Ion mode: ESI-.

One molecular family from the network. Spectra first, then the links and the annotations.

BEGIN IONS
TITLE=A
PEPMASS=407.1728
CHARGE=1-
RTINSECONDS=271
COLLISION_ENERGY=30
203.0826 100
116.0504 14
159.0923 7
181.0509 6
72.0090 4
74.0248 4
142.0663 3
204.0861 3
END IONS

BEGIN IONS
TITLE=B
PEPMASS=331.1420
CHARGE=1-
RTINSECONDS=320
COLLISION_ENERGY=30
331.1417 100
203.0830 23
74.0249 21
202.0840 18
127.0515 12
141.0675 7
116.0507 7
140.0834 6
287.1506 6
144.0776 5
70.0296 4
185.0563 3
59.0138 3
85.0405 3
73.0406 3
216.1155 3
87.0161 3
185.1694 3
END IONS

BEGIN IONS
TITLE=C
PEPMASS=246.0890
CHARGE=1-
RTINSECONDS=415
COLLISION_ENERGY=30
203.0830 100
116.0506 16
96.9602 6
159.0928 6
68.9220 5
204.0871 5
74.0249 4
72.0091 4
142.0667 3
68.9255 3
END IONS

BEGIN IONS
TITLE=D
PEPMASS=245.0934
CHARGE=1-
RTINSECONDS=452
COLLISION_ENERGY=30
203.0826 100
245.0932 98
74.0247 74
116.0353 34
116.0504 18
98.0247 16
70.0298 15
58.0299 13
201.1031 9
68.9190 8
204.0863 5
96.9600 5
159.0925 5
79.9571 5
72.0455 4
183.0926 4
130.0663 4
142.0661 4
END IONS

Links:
C = D +N -CH (0.9957)
B = D +C3H6N2O (86.0486)
A = C +C10H11NO (161.0837)

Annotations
D: C13H14N2O3, seen as [M-H]-. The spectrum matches N-Acetyltryptophan, CC(=O)NC(Cc1c[nH]c2ccccc12)C(=O)O (MSI level 2).
C: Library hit: NC(=O)NC(Cc1c[nH]c2ccccc12)C(=O)O; C12H13N3O3; [M-H]-.
B: C16H19N4O4-; most likely C16H20N4O4 as [M-H]-. No structure assigned. Estimated probability 0.79.
A: Ion formula C22H23N4O4-; adduct and structure open. Estimated probability 0.99.
